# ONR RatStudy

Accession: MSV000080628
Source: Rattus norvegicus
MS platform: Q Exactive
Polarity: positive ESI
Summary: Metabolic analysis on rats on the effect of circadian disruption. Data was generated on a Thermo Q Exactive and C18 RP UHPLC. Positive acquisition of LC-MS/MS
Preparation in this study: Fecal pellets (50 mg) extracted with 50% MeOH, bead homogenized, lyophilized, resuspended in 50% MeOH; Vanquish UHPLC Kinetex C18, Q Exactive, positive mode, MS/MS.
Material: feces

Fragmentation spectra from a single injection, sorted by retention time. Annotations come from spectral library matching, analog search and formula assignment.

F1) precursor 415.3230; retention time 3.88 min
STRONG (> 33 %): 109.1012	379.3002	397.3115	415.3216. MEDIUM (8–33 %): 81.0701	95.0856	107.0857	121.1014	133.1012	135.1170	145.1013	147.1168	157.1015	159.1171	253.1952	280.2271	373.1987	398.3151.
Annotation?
Level 3: related to the [M+H-H2O]+ ion of cholestan-6-oxo-3,5-diol (LMST01010126), CC(C)CCCC(C)C1CCC2C3CC(=O)C4(O)CC(O)CCC4(C)C3CCC12C, with +O -H2 (+13.9793 Da). Ion formula C27H43O3+. Treat the relationship as a lead only.
Assigned peaks: 81.0701 C6H9+; 95.0856 C7H11+; 107.0857 C8H11+; 109.1012 C8H13+; 121.1014 C9H13+; 133.1012 C10H13+; 135.1170 C10H15+; 145.1013 C11H13+; 147.1168 C11H15+; 157.1015 C12H13+; 159.1171 C12H15+; 253.1952 C19H25+ (loss of C8H18O3); 379.3002 C27H39O+ (loss of 2 H2O); 397.3115 C27H41O2+ (loss of H2O); 415.3216 C27H43O3+ (precursor)

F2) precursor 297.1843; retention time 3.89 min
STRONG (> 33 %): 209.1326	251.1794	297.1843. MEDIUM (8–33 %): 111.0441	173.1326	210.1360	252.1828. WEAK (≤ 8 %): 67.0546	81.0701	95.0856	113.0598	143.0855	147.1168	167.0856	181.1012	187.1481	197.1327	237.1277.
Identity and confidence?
Ion formula C20H25O2+; adduct and structure open. (p = 1.00).
Assigned peaks: 67.0546 C5H7+; 81.0701 C6H9+; 95.0856 C7H11+; 111.0441 C6H7O2+ (loss of C14H18); 113.0598 C6H9O2+ (loss of C14H16); 143.0855 C11H11+ (loss of C9H14O2); 147.1168 C11H15+ (loss of C9H10O2); 167.0856 C13H11+ (loss of C7H14O2); 173.1326 C13H17+ (loss of C7H8O2); 181.1012 C14H13+ (loss of C6H12O2); 187.1481 C14H19+ (loss of C6H6O2); 197.1327 C15H17+ (loss of C5H8O2); 209.1326 C16H17+ (loss of C4H8O2); 237.1277 C17H17O+ (loss of C3H8O); 251.1794 C19H23+ (loss of CH2O2); 297.1843 C20H25O2+ (precursor)

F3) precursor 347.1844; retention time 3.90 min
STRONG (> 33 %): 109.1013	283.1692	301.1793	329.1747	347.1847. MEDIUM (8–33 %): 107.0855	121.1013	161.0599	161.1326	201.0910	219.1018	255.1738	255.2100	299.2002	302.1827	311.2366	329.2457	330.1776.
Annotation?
Ion formula C20H27O5+; adduct and structure open. (p = 1.00).
Assigned peaks: 107.0855 C8H11+; 109.1013 C8H13+; 121.1013 C9H13+; 161.0599 C10H9O2+ (loss of C10H18O3); 161.1326 C12H17+ (loss of C8H10O5); 201.0910 C13H13O2+ (loss of C7H14O3); 219.1018 C13H15O3+ (loss of C7H12O2); 255.1738 C18H23O+ (loss of C2H4O4); 283.1692 C19H23O2+ (loss of CH2O2 + H2O); 301.1793 C19H25O3+ (loss of CH2O2); 329.1747 C20H25O4+ (loss of H2O); 347.1847 C20H27O5+ (precursor)

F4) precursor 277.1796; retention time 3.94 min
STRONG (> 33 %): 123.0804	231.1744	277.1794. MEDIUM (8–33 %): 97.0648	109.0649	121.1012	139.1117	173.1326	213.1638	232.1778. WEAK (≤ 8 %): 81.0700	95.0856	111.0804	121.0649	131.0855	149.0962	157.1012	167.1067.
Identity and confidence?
Ion formula C17H25O3+; adduct and structure open. (p = 1.00).
Assigned peaks: 81.0700 C6H9+ (loss of C11H16O3); 95.0856 C7H11+ (loss of C10H14O3); 97.0648 C6H9O+ (loss of C11H16O2); 109.0649 C7H9O+ (loss of C10H16O2); 111.0804 C7H11O+ (loss of C10H14O2); 121.0649 C8H9O+ (loss of C9H16O2); 121.1012 C9H13+ (loss of C8H12O3); 123.0804 C8H11O+ (loss of C9H14O2); 131.0855 C10H11+ (loss of C7H14O3); 139.1117 C9H15O+ (loss of C8H10O2); 149.0962 C10H13O+ (loss of C7H12O2); 157.1012 C12H13+ (loss of C5H12O3); 167.1067 C10H15O2+ (loss of C7H10O); 173.1326 C13H17+ (loss of C4H8O3); 213.1638 C16H21+ (loss of CH2O2 + H2O); 231.1744 C16H23O+ (loss of CH2O2); 277.1794 C17H25O3+ (precursor)

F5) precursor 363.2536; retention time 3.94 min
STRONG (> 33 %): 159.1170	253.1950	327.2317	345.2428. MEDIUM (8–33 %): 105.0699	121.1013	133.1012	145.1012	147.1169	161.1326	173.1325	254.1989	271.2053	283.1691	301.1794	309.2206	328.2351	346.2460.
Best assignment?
C22H35O4+; most likely C22H34O4 as [M+H]+. No structure assigned. Likely class: Steroids and steroid derivatives. (p = 0.82).
Chance of each structure: Dinorhyocholic acid, CC(C(=O)O)C1CCC2C3C(O)C(O)C4CC(O)CCC4(C)C3CCC12C as [M+H-H2O]+ (12%); CC1C(=O)OC2CC3C4CCC5CC(O)C(O)CC5(C)C4CCC3(C)C21 as [M+H]+ (9%); CC(C(=O)O)C1CCC2C3CCC4CC(O)CCC4(C)C3C(=O)CC12C as [M+H]+ (8%); Dinoravicholic acid, CC(C(=O)O)C1C(O)CC2C3C(O)CC4CC(O)CCC4(C)C3CCC21C as [M+H-H2O]+ (7%); none of these (64%)
Assigned peaks: 105.0699 C8H9+; 121.1013 C9H13+; 133.1012 C10H13+; 145.1012 C11H13+; 147.1169 C11H15+; 159.1170 C12H15+; 161.1326 C12H17+; 173.1325 C13H17+ (loss of C9H18O4); 253.1950 C19H25+ (loss of C3H10O4); 271.2053 C19H27O+ (loss of C3H8O3); 283.1691 C19H23O2+ (loss of C3H12O2); 301.1794 C19H25O3+ (loss of C3H10O); 309.2206 C22H29O+ (loss of 3 H2O); 327.2317 C22H31O2+ (loss of 2 H2O); 345.2428 C22H33O3+ (loss of H2O)

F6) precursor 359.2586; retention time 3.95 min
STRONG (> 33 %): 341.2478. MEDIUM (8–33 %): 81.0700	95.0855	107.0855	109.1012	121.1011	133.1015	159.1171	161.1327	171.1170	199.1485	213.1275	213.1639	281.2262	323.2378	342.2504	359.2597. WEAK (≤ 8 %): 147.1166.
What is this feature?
Ion formula C23H35O3+; adduct and structure open. Likely class: Steroids and steroid derivatives. (p = 1.00).
Assigned peaks: 81.0700 C6H9+; 95.0855 C7H11+; 107.0855 C8H11+; 109.1012 C8H13+; 121.1011 C9H13+; 133.1015 C10H13+; 147.1166 C11H15+; 159.1171 C12H15+; 161.1327 C12H17+ (loss of C11H18O3); 171.1170 C13H15+ (loss of C10H20O3); 199.1485 C15H19+ (loss of C8H16O3); 213.1275 C15H17O+ (loss of C8H18O2); 213.1639 C16H21+ (loss of C7H14O3); 281.2262 C21H29+ (loss of C2H6O3); 323.2378 C23H31O+ (loss of 2 H2O); 341.2478 C23H33O2+ (loss of H2O); 359.2597 C23H35O3+ (precursor)

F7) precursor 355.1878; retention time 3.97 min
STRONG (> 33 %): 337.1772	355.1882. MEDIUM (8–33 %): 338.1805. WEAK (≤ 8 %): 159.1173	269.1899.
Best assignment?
Ion formula C20H28NaO4+; adduct and structure open. Likely class: Prenol lipids. (p = 0.99).
Assigned peaks: 159.1173 C12H15+ (loss of C8H13NaO4); 269.1899 C19H25O+ (loss of CH3NaO3); 337.1772 C20H26NaO3+ (loss of H2O); 355.1882 C20H28NaO4+ (precursor)

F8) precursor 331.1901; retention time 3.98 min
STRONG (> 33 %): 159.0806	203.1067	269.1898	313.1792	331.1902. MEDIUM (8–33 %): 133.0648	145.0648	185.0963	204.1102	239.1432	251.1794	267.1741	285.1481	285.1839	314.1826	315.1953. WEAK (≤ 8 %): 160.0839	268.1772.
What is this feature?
Ion formula C20H27O4+; adduct and structure open. Likely class: Prenol lipids. (p = 1.00).
Assigned peaks: 133.0648 C9H9O+ (loss of C11H18O3); 145.0648 C10H9O+ (loss of C10H18O3); 159.0806 C11H11O+ (loss of C9H16O3); 185.0963 C13H13O+ (loss of C7H14O3); 203.1067 C13H15O2+ (loss of C7H12O2); 239.1432 C17H19O+ (loss of C3H8O3); 251.1794 C19H23+ (loss of CH4O4); 267.1741 C19H23O+ (loss of CH2O2 + H2O); 269.1898 C19H25O+ (loss of CH2O3); 285.1481 C18H21O3+ (loss of C2H6O); 285.1839 C19H25O2+ (loss of CH2O2); 313.1792 C20H25O3+ (loss of H2O); 331.1902 C20H27O4+ (precursor)

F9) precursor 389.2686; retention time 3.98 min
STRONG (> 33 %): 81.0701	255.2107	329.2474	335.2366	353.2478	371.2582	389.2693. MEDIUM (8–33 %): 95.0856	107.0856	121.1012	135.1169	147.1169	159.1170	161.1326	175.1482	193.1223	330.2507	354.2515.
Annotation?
Ion formula C24H37O4+; adduct and structure open. Likely class: Steroids and steroid derivatives. (p = 1.00).
Assigned peaks: 81.0701 C6H9+; 95.0856 C7H11+; 107.0856 C8H11+; 121.1012 C9H13+; 135.1169 C10H15+; 147.1169 C11H15+; 159.1170 C12H15+; 161.1326 C12H17+; 175.1482 C13H19+; 193.1223 C12H17O2+ (loss of C12H20O2); 255.2107 C19H27+ (loss of C5H10O4); 329.2474 C22H33O2+ (loss of C2H4O2); 335.2366 C24H31O+ (loss of 3 H2O); 353.2478 C24H33O2+ (loss of 2 H2O); 371.2582 C24H35O3+ (loss of H2O); 389.2693 C24H37O4+ (precursor)

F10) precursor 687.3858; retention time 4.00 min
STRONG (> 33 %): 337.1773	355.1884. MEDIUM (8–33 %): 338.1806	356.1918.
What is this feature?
Ion formula C40H56NaO8+; adduct and structure open. (p = 0.96).
Assigned peaks: 337.1773 C20H26NaO3+

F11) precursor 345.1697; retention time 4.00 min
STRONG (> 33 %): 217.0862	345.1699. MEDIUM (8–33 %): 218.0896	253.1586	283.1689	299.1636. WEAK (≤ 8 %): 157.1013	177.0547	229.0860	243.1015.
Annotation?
C20H25O5+; most likely C20H24O5 as [M+H]+. No structure assigned. Likely class: Prenol lipids. (p = 0.99).
Chance of each structure for C20H24O5 [M+H]+: CC(C(=O)O)c1ccc2c(c1)C(=O)CC1C(C)(C(=O)O)CCCC21C (in silico) (19%); CC1(C(=O)O)CCCC2(C)C3=C(CCC12)C(=O)C1=C(CC3)C(=O)OC1 (5%); none of these (76%)
Assigned peaks: 157.1013 C12H13+ (loss of C8H12O5); 177.0547 C10H9O3+ (loss of C10H16O2); 217.0862 C13H13O3+ (loss of C7H12O2); 229.0860 C14H13O3+ (loss of C6H12O2); 243.1015 C15H15O3+ (loss of C5H10O2); 253.1586 C18H21O+ (loss of C2H4O4); 283.1689 C19H23O2+ (loss of CH2O3); 299.1636 C19H23O3+ (loss of CH2O2); 345.1699 C20H25O5+ (precursor)

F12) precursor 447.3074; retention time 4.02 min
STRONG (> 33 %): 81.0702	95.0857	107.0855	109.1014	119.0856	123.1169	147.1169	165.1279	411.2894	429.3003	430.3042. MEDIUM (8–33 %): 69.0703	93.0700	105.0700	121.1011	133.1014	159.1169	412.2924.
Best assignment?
Ion formula C27H43O5+; adduct and structure open. (p = 0.93).
Assigned peaks: 69.0703 C5H9+; 81.0702 C6H9+; 93.0700 C7H9+; 95.0857 C7H11+; 105.0700 C8H9+; 107.0855 C8H11+; 109.1014 C8H13+; 119.0856 C9H11+; 121.1011 C9H13+; 123.1169 C9H15+; 133.1014 C10H13+; 147.1169 C11H15+; 159.1169 C12H15+; 165.1279 C11H17O+; 411.2894 C27H39O3+ (loss of 2 H2O); 429.3003 C27H41O4+ (loss of H2O)

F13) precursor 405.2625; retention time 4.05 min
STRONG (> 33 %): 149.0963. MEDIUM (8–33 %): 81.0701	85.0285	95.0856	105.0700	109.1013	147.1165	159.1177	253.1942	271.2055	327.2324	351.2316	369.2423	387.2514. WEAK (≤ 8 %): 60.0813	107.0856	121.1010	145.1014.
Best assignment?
Tentative composition C24H37O5+. (p = 0.69).
Assigned peaks: 81.0701 C6H9+; 85.0285 C4H5O2+; 95.0856 C7H11+; 105.0700 C8H9+; 107.0856 C8H11+; 109.1013 C8H13+; 121.1010 C9H13+; 145.1014 C11H13+; 147.1165 C11H15+; 149.0963 C10H13O+; 159.1177 C12H15+; 253.1942 C19H25+ (loss of C5H12O5); 271.2055 C19H27O+ (loss of C5H10O4); 327.2324 C22H31O2+ (loss of C2H6O3); 351.2316 C24H31O2+ (loss of 3 H2O); 369.2423 C24H33O3+ (loss of 2 H2O); 387.2514 C24H35O4+ (loss of H2O)

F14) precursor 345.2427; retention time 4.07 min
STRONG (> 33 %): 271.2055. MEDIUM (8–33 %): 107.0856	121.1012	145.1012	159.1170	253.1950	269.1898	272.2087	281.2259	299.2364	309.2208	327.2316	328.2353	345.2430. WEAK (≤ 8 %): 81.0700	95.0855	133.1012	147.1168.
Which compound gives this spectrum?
Ion formula C22H33O3+; adduct and structure open. Likely class: Steroids and steroid derivatives. (p = 1.00).
Assigned peaks: 81.0700 C6H9+; 95.0855 C7H11+; 107.0856 C8H11+; 121.1012 C9H13+; 133.1012 C10H13+; 145.1012 C11H13+; 147.1168 C11H15+ (loss of C11H18O3); 159.1170 C12H15+ (loss of C10H18O3); 253.1950 C19H25+ (loss of C3H8O3); 269.1898 C19H25O+ (loss of C3H8O2); 271.2055 C19H27O+ (loss of C3H6O2); 281.2259 C21H29+ (loss of CH2O2 + H2O); 299.2364 C21H31O+ (loss of CH2O2); 309.2208 C22H29O+ (loss of 2 H2O); 327.2316 C22H31O2+ (loss of H2O); 345.2430 C22H33O3+ (precursor)

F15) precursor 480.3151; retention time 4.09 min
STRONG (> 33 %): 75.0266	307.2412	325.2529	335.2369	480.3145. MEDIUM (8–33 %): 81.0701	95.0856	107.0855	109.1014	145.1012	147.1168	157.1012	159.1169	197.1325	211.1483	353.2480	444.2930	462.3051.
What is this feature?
C27H46NO4S+; most likely C27H45NO4S as [M+H]+. No structure assigned. Likely class: Steroids and steroid derivatives. (p = 0.95).
Chance of each structure for C27H45NO4S [M+H]+: CSCCNC(=O)C=CC(C)C1CCC2C3C(O)C(O)C4CC(O)CCC4(C)C3CCC12C (in silico) (11%); CSCCNC(=O)CC=C(C)C1CCC2C3C(O)CC4CC(O)CCC4(C)C3CC(O)C12C (in silico) (4%); none of these (85%)
Assigned peaks: 75.0266 C3H7S+; 81.0701 C6H9+; 95.0856 C7H11+; 107.0855 C8H11+; 109.1014 C8H13+; 145.1012 C11H13+; 147.1168 C11H15+; 157.1012 C12H13+; 159.1169 C12H15+; 197.1325 C15H17+; 211.1483 C16H19+; 325.2529 C23H33O+ (loss of C4H13NO3S); 335.2369 C24H31O+ (loss of C3H15NO3S); 353.2480 C24H33O2+ (loss of C3H13NO2S); 444.2930 C27H42NO2S+ (loss of 2 H2O); 462.3051 C27H44NO3S+ (loss of H2O); 480.3145 C27H46NO4S+ (precursor)

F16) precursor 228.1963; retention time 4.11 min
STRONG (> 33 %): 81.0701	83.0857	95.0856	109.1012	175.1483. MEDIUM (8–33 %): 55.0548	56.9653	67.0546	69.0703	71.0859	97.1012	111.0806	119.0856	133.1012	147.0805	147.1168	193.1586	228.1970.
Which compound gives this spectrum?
Ion formula C13H26NO2+; adduct and structure open. Likely class: Fatty Acyls. (p = 1.00).
Assigned peaks: 55.0548 C4H7+ (loss of C9H19NO2); 67.0546 C5H7+ (loss of C8H19NO2); 69.0703 C5H9+ (loss of C8H17NO2); 71.0859 C5H11+ (loss of C8H15NO2); 81.0701 C6H9+ (loss of C7H17NO2); 83.0857 C6H11+ (loss of C7H15NO2); 95.0856 C7H11+ (loss of C6H15NO2); 97.1012 C7H13+ (loss of C6H13NO2); 109.1012 C8H13+ (loss of C5H13NO2); 111.0806 C7H11O+ (loss of C6H15NO); 119.0856 C9H11+ (loss of C4H15NO2); 133.1012 C10H13+ (loss of C3H13NO2); 147.1168 C11H15+ (loss of C2H11NO2); 175.1483 C13H19+ (loss of 2 H2O + NH3); 193.1586 C13H21O+ (loss of H2O + NH3); 228.1970 C13H26NO2+ (precursor)

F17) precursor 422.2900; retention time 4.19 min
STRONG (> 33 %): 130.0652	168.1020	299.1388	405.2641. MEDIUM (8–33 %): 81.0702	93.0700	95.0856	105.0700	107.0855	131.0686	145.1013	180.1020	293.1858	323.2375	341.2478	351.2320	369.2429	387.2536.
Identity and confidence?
Ion formula C24H40NO5+; adduct and structure open. Likely class: Steroids and steroid derivatives. (p = 1.00).
Assigned peaks: 81.0702 C6H9+; 93.0700 C7H9+; 95.0856 C7H11+; 105.0700 C8H9+; 107.0855 C8H11+; 145.1013 C11H13+; 168.1020 C9H14NO2+; 180.1020 C10H14NO2+; 323.2375 C23H31O+ (loss of CH9NO4); 341.2478 C23H33O2+ (loss of CH7NO3); 351.2320 C24H31O2+ (loss of H9NO3); 369.2429 C24H33O3+ (loss of 2 H2O + NH3); 387.2536 C24H35O4+ (loss of H2O + NH3); 405.2641 C24H37O5+ (loss of NH3)

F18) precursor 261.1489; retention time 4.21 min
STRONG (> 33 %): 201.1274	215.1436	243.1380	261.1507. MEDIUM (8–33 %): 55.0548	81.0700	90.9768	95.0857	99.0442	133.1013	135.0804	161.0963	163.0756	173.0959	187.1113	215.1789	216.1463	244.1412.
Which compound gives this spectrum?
Ion formula C16H21O3+; adduct and structure open. (p = 0.99).
Assigned peaks: 55.0548 C4H7+; 81.0700 C6H9+ (loss of C10H12O3); 95.0857 C7H11+ (loss of C9H10O3); 99.0442 C5H7O2+ (loss of C11H14O); 133.1013 C10H13+ (loss of C6H8O3); 135.0804 C9H11O+ (loss of C7H10O2); 161.0963 C11H13O+ (loss of C5H8O2); 163.0756 C10H11O2+ (loss of C6H10O); 173.0959 C12H13O+ (loss of C4H8O2); 187.1113 C13H15O+ (loss of C3H6O2); 201.1274 C14H17O+ (loss of C2H4O2); 215.1436 C15H19O+ (loss of CH2O2); 243.1380 C16H19O2+ (loss of H2O); 261.1507 C16H21O3+ (precursor)

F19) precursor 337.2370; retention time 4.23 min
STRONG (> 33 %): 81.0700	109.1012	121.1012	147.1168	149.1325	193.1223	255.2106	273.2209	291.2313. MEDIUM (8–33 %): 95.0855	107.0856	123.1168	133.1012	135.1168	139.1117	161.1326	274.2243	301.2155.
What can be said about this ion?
C20H33O4+; most likely C20H32O4 as [M+H]+. No structure assigned. (p = 0.87).
Assigned peaks: 81.0700 C6H9+; 95.0855 C7H11+; 107.0856 C8H11+; 109.1012 C8H13+; 121.1012 C9H13+; 123.1168 C9H15+; 133.1012 C10H13+; 135.1168 C10H15+; 139.1117 C9H15O+ (loss of C11H18O3); 147.1168 C11H15+ (loss of C9H18O4); 149.1325 C11H17+ (loss of C9H16O4); 161.1326 C12H17+ (loss of C8H16O4); 193.1223 C12H17O2+ (loss of C8H16O2); 255.2106 C19H27+ (loss of CH6O4); 273.2209 C19H29O+ (loss of CH2O2 + H2O); 291.2313 C19H31O2+ (loss of CH2O2); 301.2155 C20H29O2+ (loss of 2 H2O)

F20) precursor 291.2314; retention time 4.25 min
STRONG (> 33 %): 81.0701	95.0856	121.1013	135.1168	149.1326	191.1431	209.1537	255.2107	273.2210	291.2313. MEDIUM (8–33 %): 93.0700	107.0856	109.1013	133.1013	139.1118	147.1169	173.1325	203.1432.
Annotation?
Ion formula C19H31O2+; adduct and structure open. (p = 1.00) Possibly an in-source product of F19.
Assigned peaks: 81.0701 C6H9+; 93.0700 C7H9+ (loss of C12H22O2); 95.0856 C7H11+ (loss of C12H20O2); 107.0856 C8H11+ (loss of C11H20O2); 109.1013 C8H13+ (loss of C11H18O2); 121.1013 C9H13+ (loss of C10H18O2); 133.1013 C10H13+ (loss of C9H18O2); 135.1168 C10H15+ (loss of C9H16O2); 139.1118 C9H15O+ (loss of C10H16O); 147.1169 C11H15+ (loss of C8H16O2); 149.1326 C11H17+ (loss of C8H14O2); 173.1325 C13H17+ (loss of C6H14O2); 191.1431 C13H19O+ (loss of C6H12O); 203.1432 C14H19O+ (loss of C5H12O); 209.1537 C13H21O2+ (loss of C6H10); 255.2107 C19H27+ (loss of 2 H2O); 273.2210 C19H29O+ (loss of H2O); 291.2313 C19H31O2+ (precursor)

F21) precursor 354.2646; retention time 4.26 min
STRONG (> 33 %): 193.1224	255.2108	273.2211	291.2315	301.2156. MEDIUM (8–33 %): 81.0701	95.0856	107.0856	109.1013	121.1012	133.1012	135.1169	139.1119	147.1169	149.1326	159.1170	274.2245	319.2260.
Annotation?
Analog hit: 1-Naphthalenepentanoic acid, decahydro-5-(methoxycarbonyl)-beta,5,8a-trimethyl-2-methylene- | C=C1CCC2C(C)(C(=O)OC)CCCC2(C)C1CCC(C)CC(=O)O | [M+NH4]+ | delta -14.0157 | -CH2. Likely C20H32O4, observed as [M+NH4]+. Treat the relationship as a lead only.
Assigned peaks: 81.0701 C6H9+; 95.0856 C7H11+; 107.0856 C8H11+; 109.1013 C8H13+; 121.1012 C9H13+; 133.1012 C10H13+; 135.1169 C10H15+; 139.1119 C9H15O+; 147.1169 C11H15+; 149.1326 C11H17+; 159.1170 C12H15+ (loss of C8H21NO4); 193.1224 C12H17O2+ (loss of C8H19NO2); 255.2108 C19H27+ (loss of CH9NO4); 273.2211 C19H29O+ (loss of CH7NO3); 291.2315 C19H31O2+ (loss of CH5NO2); 301.2156 C20H29O2+ (loss of 2 H2O + NH3); 319.2260 C20H31O3+ (loss of H2O + NH3)

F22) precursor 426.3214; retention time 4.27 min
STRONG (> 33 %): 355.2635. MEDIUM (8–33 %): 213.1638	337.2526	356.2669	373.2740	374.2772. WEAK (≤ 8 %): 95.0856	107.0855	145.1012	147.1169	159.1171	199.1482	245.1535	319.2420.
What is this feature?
cholic acid, C24H40O5, [M+NH4]+, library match (level 2). SMILES CC(CCC(=O)O)C1CCC2C3C(O)CC4CC(O)CCC4(C)C3CC(O)C12C Stereochemistry is not determined. Class: Steroids and steroid derivatives.
Assigned peaks: 95.0856 C7H11+; 107.0855 C8H11+; 145.1012 C11H13+; 147.1169 C11H15+; 159.1171 C12H15+; 199.1482 C15H19+; 213.1638 C16H21+; 337.2526 C24H33O+ (loss of H11NO4); 355.2635 C24H35O2+ (loss of H9NO3); 373.2740 C24H37O3+ (loss of 2 H2O + NH3)

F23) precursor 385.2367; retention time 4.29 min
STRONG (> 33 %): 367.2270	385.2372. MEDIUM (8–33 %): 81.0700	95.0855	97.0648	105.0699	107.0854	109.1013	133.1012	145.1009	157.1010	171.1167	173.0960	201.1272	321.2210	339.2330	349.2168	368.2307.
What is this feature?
Ion formula C24H33O4+; adduct and structure open. Likely class: Steroids and steroid derivatives. (p = 1.00).
Assigned peaks: 81.0700 C6H9+; 95.0855 C7H11+; 97.0648 C6H9O+; 105.0699 C8H9+; 107.0854 C8H11+; 109.1013 C8H13+; 133.1012 C10H13+; 145.1009 C11H13+; 157.1010 C12H13+; 171.1167 C13H15+; 173.0960 C12H13O+; 201.1272 C14H17O+ (loss of C10H16O3); 321.2210 C23H29O+ (loss of CH2O2 + H2O); 339.2330 C23H31O2+ (loss of CH2O2); 349.2168 C24H29O2+ (loss of 2 H2O); 367.2270 C24H31O3+ (loss of H2O); 385.2372 C24H33O4+ (precursor)

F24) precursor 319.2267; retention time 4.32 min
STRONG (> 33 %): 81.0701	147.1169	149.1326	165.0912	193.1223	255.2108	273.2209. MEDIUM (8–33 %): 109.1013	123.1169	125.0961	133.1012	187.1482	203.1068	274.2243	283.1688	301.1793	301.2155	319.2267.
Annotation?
Ion formula C20H31O3+; adduct and structure open. Likely class: Prenol lipids. (p = 1.00) Possibly an in-source product of F21.
Assigned peaks: 81.0701 C6H9+; 109.1013 C8H13+; 123.1169 C9H15+ (loss of C11H16O3); 125.0961 C8H13O+ (loss of C12H18O2); 133.1012 C10H13+ (loss of C10H18O3); 147.1169 C11H15+ (loss of C9H16O3); 149.1326 C11H17+ (loss of C9H14O3); 165.0912 C10H13O2+ (loss of C10H18O); 187.1482 C14H19+ (loss of C6H12O3); 193.1223 C12H17O2+ (loss of C8H14O); 203.1068 C13H15O2+ (loss of C7H16O); 255.2108 C19H27+ (loss of CH2O2 + H2O); 273.2209 C19H29O+ (loss of CH2O2); 301.2155 C20H29O2+ (loss of H2O); 319.2267 C20H31O3+ (precursor)

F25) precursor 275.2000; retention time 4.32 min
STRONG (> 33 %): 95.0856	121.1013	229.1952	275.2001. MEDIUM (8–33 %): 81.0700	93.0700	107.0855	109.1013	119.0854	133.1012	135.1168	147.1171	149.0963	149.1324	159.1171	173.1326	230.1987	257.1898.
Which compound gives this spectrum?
Ion formula C18H27O2+; adduct and structure open. (p = 1.00).
Assigned peaks: 81.0700 C6H9+ (loss of C12H18O2); 93.0700 C7H9+ (loss of C11H18O2); 95.0856 C7H11+ (loss of C11H16O2); 107.0855 C8H11+ (loss of C10H16O2); 109.1013 C8H13+ (loss of C10H14O2); 119.0854 C9H11+ (loss of C9H16O2); 121.1013 C9H13+ (loss of C9H14O2); 133.1012 C10H13+ (loss of C8H14O2); 135.1168 C10H15+ (loss of C8H12O2); 147.1171 C11H15+ (loss of C7H12O2); 149.0963 C10H13O+ (loss of C8H14O); 149.1324 C11H17+ (loss of C7H10O2); 159.1171 C12H15+ (loss of C6H12O2); 173.1326 C13H17+ (loss of C5H10O2); 229.1952 C17H25+ (loss of CH2O2); 257.1898 C18H25O+ (loss of H2O); 275.2001 C18H27O2+ (precursor)

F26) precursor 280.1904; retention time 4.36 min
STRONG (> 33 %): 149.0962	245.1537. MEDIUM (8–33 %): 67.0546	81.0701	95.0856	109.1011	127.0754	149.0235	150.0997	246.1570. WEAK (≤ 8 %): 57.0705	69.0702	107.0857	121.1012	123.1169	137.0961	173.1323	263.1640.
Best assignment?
C16H26NO3+; most likely C16H22O3 as [M+NH4]+. No structure assigned. (p = 0.96).
Chance of each structure for C16H22O3 [M+NH4]+: CC(=CCc1c(O)cc(C)c(C)c1C)CCC(=O)O (9%); Cc1cc(C)c2c(c1C)OC(C)(CCC(=O)O)CC2 (in silico) (7%); none of these (84%)
Assigned peaks: 57.0705 C4H9+; 67.0546 C5H7+; 69.0702 C5H9+; 81.0701 C6H9+ (loss of C10H17NO3); 95.0856 C7H11+ (loss of C9H15NO3); 107.0857 C8H11+ (loss of C8H15NO3); 109.1011 C8H13+ (loss of C8H13NO3); 121.1012 C9H13+ (loss of C7H13NO3); 123.1169 C9H15+ (loss of C7H11NO3); 127.0754 C7H11O2+ (loss of C9H15NO); 137.0961 C9H13O+ (loss of C7H13NO2); 149.0235 C8H5O3+ (loss of C8H21N); 149.0962 C10H13O+ (loss of C6H13NO2); 173.1323 C13H17+ (loss of C3H9NO3); 245.1537 C16H21O2+ (loss of H2O + NH3); 263.1640 C16H23O3+ (loss of NH3)

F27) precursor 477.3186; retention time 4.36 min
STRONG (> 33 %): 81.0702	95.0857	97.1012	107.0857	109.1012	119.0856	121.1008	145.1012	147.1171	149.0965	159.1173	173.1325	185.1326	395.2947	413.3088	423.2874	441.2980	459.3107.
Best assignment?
Ion formula C28H45O6+; adduct and structure open. (p = 0.99).
Assigned peaks: 81.0702 C6H9+; 95.0857 C7H11+; 97.1012 C7H13+; 107.0857 C8H11+; 109.1012 C8H13+; 119.0856 C9H11+; 121.1008 C9H13+; 145.1012 C11H13+; 147.1171 C11H15+; 149.0965 C10H13O+; 159.1173 C12H15+; 173.1325 C13H17+; 185.1326 C14H17+; 395.2947 C27H39O2+ (loss of CH6O4); 423.2874 C28H39O3+ (loss of 3 H2O); 441.2980 C28H41O4+ (loss of 2 H2O); 459.3107 C28H43O5+ (loss of H2O)

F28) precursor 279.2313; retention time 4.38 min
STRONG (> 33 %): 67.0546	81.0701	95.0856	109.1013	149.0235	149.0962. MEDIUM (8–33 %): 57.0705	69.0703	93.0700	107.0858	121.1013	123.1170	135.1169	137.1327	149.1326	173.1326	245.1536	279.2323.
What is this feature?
Ion formula C18H31O2+; adduct and structure open. Likely class: Fatty Acyls. (p = 1.00).
Assigned peaks: 57.0705 C4H9+; 67.0546 C5H7+; 69.0703 C5H9+; 81.0701 C6H9+ (loss of C12H22O2); 93.0700 C7H9+ (loss of C11H22O2); 95.0856 C7H11+ (loss of C11H20O2); 107.0858 C8H11+ (loss of C10H20O2); 109.1013 C8H13+ (loss of C10H18O2); 121.1013 C9H13+ (loss of C9H18O2); 123.1170 C9H15+ (loss of C9H16O2); 135.1169 C10H15+ (loss of C8H16O2); 137.1327 C10H17+ (loss of C8H14O2); 149.0962 C10H13O+ (loss of C8H18O); 149.1326 C11H17+ (loss of C7H14O2); 279.2323 C18H31O2+ (precursor)

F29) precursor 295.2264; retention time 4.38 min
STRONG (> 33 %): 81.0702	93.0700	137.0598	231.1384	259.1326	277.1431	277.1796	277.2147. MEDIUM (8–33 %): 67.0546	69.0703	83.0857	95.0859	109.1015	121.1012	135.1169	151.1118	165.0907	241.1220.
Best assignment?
Ion formula C18H31O3+; adduct and structure open. (p = 1.00).
Assigned peaks: 67.0546 C5H7+; 69.0703 C5H9+; 81.0702 C6H9+; 83.0857 C6H11+; 93.0700 C7H9+; 95.0859 C7H11+; 109.1015 C8H13+ (loss of C10H18O3); 121.1012 C9H13+ (loss of C9H18O3); 135.1169 C10H15+ (loss of C8H16O3); 137.0598 C8H9O2+ (loss of C10H22O); 151.1118 C10H15O+ (loss of C8H16O2); 165.0907 C10H13O2+ (loss of C8H18O); 277.2147 C18H29O2+ (loss of H2O)
